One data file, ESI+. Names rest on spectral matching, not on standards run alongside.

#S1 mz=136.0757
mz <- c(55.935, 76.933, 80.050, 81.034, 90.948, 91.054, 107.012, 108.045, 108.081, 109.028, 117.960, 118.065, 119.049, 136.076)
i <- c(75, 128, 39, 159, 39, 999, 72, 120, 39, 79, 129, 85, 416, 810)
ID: Ion formula C8H10NO+; adduct and structure open. (p = 1.00). tR 91 s.

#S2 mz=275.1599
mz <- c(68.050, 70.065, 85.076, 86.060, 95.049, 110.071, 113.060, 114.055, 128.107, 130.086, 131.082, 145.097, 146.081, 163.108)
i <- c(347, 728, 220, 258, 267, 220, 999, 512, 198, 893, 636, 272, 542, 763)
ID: C12H23N2O5+; most likely C12H22N2O5 as [M+H]+. No structure assigned. Likely class: Carboxylic acids and derivatives. (p = 0.97). tR 119 s.
Structure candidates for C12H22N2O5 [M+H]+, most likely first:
- 19% COC(=O)C(N)CCCN(O)C(=O)C=C(C)CCO (in silico)
- 81% other

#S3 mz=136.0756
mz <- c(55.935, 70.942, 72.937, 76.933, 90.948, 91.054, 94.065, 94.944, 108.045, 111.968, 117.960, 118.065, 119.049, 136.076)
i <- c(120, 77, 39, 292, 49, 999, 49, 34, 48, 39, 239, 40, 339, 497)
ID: Ion formula C8H10NO+; adduct and structure open. (p = 1.00). tR 157 s.

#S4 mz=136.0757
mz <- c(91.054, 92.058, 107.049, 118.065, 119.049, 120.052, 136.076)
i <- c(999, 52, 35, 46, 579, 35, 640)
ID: Ion formula C8H10NO+; adduct and structure open. (p = 1.00). tR 203 s.

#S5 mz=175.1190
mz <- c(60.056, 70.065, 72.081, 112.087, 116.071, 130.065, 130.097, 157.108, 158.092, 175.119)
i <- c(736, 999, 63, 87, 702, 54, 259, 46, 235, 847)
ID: C6H14N4O2, seen as [M+H]+. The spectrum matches Arginine, N=C(N)NCCCC(N)C(=O)O (MSI level 2). tR 211 s.

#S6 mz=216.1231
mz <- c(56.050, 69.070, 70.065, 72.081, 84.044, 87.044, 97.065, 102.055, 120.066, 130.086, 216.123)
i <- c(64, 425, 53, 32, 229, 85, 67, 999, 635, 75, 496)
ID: Ion formula C10H18NO4+; adduct and structure open. Likely class: Carboxylic acids and derivatives. (p = 1.00). tR 255 s.
Structure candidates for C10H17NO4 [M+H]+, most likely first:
- 12% CCC=CCC(=O)NC(C(=O)O)C(C)O (in silico)
- 7% 2-(cyclopentanecarbonylamino)-3-hydroxybutanoic acid, CC(O)C(NC(=O)C1CCCC1)C(=O)O
- 81% other

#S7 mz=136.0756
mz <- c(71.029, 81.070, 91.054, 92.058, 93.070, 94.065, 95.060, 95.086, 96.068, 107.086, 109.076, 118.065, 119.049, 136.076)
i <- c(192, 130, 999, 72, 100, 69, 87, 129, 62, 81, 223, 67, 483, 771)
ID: Ion formula C8H10NO+; adduct and structure open. (p = 1.00). tR 378 s.

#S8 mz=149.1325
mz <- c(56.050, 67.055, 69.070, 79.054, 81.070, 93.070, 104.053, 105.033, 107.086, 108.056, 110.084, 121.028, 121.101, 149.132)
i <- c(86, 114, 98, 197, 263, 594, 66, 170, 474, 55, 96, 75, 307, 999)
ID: Ion formula C11H17+; adduct and structure open. (p = 1.00). tR 421 s.

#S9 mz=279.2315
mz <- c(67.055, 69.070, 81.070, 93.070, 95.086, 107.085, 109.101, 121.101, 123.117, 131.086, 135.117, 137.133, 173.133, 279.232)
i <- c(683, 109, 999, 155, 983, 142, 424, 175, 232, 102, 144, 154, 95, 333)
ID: Ion formula C18H31O2+; adduct and structure open. Likely class: Fatty Acyls. (p = 1.00). tR 434 s.

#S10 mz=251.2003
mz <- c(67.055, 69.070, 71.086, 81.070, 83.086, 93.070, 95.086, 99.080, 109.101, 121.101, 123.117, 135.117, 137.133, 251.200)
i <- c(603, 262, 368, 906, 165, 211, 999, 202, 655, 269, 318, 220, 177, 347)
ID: Ion formula C16H27O2+; adduct and structure open. (p = 1.00). tR 457 s.

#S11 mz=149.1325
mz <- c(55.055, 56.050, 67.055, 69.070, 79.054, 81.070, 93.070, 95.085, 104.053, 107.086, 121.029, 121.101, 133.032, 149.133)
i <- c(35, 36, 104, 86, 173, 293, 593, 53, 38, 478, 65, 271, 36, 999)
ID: Ion formula C11H17+; adduct and structure open. (p = 1.00). tR 461 s.

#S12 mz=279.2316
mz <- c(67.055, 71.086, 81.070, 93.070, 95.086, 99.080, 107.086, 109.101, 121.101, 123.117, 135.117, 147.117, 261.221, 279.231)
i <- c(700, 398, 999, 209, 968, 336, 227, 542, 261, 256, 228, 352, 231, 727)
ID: Ion formula C18H31O2+; adduct and structure open. Likely class: Fatty Acyls. (p = 1.00). tR 465 s.

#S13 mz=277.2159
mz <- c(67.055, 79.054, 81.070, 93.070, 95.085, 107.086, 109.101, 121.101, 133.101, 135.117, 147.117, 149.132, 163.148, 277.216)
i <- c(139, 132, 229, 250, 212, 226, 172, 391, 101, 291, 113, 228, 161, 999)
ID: Ion formula C18H29O2+; adduct and structure open. (p = 1.00). tR 472 s.

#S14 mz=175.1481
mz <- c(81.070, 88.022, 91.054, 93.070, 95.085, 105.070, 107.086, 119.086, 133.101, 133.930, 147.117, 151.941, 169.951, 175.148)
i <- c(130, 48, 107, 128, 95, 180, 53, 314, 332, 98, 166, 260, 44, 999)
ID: Ion formula C13H19+; adduct and structure open. (p = 1.00). tR 476 s.

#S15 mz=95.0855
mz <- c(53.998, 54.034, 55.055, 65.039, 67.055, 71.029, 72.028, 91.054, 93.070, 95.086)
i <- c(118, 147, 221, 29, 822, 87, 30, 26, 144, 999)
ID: Ion formula C7H11+; adduct and structure open. May be an in-source fragment. (p = 1.00). tR 479 s.

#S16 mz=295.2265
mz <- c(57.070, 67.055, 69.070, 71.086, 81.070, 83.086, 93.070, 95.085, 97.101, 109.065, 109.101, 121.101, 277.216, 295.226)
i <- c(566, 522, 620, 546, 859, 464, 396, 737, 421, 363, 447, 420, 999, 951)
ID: Ion formula C18H31O3+; adduct and structure open. (p = 1.00). tR 487 s.

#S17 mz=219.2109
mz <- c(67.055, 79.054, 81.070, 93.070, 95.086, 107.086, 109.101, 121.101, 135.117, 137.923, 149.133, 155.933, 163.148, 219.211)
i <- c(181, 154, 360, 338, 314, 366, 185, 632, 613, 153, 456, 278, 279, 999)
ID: Ion formula C16H27+; adduct and structure open. (p = 1.00). tR 496 s.

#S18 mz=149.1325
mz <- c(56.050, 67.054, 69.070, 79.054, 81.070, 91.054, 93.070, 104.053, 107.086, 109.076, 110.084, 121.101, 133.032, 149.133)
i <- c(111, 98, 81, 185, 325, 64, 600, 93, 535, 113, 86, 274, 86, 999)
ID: Ion formula C11H17+; adduct and structure open. (p = 1.00). tR 497 s.

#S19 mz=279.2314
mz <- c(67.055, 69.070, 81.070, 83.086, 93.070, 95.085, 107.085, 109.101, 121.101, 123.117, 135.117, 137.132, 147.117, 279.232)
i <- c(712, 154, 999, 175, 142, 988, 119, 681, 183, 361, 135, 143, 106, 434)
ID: Ion formula C18H31O2+; adduct and structure open. Likely class: Fatty Acyls. (p = 1.00). tR 502 s.

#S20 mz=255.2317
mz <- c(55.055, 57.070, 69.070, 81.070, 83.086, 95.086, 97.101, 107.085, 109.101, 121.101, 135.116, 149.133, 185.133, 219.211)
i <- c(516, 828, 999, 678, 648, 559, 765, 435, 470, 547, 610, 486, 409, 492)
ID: Ion formula C16H31O2+; adduct and structure open. (p = 1.00). tR 505 s.

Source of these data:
Source: Escherichia coli
MS platform: Q Exactive
Preparation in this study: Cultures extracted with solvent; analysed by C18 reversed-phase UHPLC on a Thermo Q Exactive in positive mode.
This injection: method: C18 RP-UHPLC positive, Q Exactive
Project: cheese cultures - Jan 2018
Tags: cheese, bacteria, fungi, untargeted
Repository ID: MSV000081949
